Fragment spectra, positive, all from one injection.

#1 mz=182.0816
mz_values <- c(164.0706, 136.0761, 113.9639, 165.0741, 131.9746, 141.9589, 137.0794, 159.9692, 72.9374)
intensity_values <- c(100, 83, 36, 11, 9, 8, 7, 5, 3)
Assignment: C9H12NO3+; most likely C9H11NO3 as [M+H]+. No structure assigned. (p = 0.90). Observed at 2.9 min.

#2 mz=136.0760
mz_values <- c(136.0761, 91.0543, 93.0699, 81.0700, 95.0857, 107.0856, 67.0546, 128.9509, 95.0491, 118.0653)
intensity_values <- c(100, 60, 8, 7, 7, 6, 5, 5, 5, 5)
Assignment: Ion formula C8H10NO+; adduct and structure open. (p = 1.00). Observed at 2.9 min.

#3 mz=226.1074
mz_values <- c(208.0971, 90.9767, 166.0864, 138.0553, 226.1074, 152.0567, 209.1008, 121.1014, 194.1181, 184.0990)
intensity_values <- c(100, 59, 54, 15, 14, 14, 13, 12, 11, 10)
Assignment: C11H16NO4+; most likely C11H15NO4 as [M+H]+. No structure assigned. (p = 0.97). Observed at 3.1 min.

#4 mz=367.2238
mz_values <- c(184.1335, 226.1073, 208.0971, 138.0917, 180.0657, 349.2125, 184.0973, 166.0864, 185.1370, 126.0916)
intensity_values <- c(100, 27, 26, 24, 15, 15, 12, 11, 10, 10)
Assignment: Level 4: C19H30N2O5 | [M+H]+. Observed at 3.2 min.

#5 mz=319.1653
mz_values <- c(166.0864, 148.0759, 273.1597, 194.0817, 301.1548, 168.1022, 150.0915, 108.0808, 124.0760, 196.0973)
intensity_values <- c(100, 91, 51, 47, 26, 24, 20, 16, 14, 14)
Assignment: Ion formula C17H23N2O4+; adduct and structure open. (p = 0.99). Observed at 3.2 min.

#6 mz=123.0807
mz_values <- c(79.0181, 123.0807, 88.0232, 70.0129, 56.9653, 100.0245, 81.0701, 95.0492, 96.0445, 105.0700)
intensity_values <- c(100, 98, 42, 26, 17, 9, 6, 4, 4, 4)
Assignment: C8H11O+; most likely C8H10O as [M+H]+. No structure assigned. (p = 0.99). Observed at 3.3 min.

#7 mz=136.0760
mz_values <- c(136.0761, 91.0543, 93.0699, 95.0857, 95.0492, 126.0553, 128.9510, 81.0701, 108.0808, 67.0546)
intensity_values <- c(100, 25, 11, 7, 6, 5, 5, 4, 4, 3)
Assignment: Ion formula C8H10NO+; adduct and structure open. (p = 1.00). Observed at 3.3 min.

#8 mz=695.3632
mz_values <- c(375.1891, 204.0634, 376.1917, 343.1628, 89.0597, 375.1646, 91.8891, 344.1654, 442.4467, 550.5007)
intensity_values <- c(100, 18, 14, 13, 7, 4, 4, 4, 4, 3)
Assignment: Not annotated. Observed at 3.3 min.

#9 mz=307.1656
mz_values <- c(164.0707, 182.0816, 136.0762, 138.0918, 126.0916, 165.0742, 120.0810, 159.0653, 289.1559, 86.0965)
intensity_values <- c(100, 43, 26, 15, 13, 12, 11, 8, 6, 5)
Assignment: Best ion formula, uncertain: C16H23N2O4+. This ion alone may not settle the call. (p = 0.88). Observed at 3.3 min.

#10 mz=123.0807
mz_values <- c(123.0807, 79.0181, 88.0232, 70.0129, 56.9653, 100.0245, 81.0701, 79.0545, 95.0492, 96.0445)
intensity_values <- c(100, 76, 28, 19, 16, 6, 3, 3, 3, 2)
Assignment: C8H11O+; most likely C8H10O as [M+H]+. No structure assigned. (p = 0.99). Observed at 3.5 min.

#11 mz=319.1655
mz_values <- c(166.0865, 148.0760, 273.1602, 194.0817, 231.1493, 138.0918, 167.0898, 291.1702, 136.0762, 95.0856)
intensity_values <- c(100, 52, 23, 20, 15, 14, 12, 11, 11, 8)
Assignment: Ion formula C17H23N2O4+; adduct and structure open. (p = 0.99). Observed at 3.6 min.

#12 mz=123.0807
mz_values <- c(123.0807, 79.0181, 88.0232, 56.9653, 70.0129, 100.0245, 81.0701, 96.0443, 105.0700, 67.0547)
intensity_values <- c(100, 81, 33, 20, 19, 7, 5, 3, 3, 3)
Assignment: C8H11O+; most likely C8H10O as [M+H]+. No structure assigned. (p = 0.99). Observed at 3.6 min.

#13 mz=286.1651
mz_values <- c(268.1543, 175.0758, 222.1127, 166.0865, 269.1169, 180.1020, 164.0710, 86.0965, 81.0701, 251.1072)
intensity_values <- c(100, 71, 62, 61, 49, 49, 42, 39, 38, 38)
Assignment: C14H24NO5+; most likely C14H23NO5 as [M+H]+. No structure assigned. (p = 0.72). Observed at 3.7 min.

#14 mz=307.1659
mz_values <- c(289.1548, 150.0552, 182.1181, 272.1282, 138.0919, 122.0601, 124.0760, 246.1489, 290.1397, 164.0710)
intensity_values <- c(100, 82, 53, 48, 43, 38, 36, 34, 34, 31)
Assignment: Ion formula C16H23N2O4+; adduct and structure open. (p = 0.98). Observed at 3.7 min.

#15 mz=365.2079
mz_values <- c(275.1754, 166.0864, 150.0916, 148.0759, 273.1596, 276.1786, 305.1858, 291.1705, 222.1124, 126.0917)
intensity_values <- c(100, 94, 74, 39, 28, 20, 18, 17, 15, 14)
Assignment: Best ion formula, uncertain: C19H29N2O5+. (p = 0.59). Observed at 3.7 min.

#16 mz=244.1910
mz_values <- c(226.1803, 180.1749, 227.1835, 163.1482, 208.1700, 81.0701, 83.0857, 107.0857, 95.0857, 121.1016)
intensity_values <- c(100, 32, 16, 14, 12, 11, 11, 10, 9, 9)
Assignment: C13H26NO3+; most likely C13H25NO3 as [M+H]+. No structure assigned. (p = 0.95). Observed at 4.0 min.
Ranked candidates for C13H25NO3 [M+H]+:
13-amino-13-oxotridecanoic acid, NC(=O)CCCCCCCCCCCC(=O)O (in silico) (21%)
none of these (79%)

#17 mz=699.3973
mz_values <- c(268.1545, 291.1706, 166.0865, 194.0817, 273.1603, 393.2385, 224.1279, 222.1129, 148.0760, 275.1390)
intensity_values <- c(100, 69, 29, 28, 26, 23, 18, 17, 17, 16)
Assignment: Unassigned. Observed at 4.0 min.

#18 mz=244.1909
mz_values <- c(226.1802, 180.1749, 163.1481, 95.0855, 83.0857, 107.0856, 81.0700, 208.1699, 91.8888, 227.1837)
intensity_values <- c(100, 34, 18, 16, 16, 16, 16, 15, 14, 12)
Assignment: C13H26NO3+; most likely C13H25NO3 as [M+H]+. No structure assigned. (p = 0.93). Observed at 4.2 min.
Ranked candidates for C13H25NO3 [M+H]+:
13-amino-13-oxotridecanoic acid, NC(=O)CCCCCCCCCCCC(=O)O (in silico) (21%)
none of these (79%)

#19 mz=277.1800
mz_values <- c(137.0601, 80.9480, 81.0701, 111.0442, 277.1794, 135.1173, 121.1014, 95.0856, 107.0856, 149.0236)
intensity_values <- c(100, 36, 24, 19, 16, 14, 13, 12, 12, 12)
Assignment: Ion formula C17H25O3+; adduct and structure open. (p = 1.00). Observed at 4.4 min.
Ranked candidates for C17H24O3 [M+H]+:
shogaol, CCCCCC=CC(=O)CCc1ccc(O)c(OC)c1 (11%)
none of these (89%)

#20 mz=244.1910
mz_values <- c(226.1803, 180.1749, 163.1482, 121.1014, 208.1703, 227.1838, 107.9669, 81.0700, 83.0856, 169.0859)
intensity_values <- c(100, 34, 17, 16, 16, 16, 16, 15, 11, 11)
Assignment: C13H26NO3+; most likely C13H25NO3 as [M+H]+. No structure assigned. (p = 0.94). Observed at 4.6 min.
Ranked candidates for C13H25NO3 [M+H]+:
13-amino-13-oxotridecanoic acid, NC(=O)CCCCCCCCCCCC(=O)O (in silico) (21%)
none of these (79%)
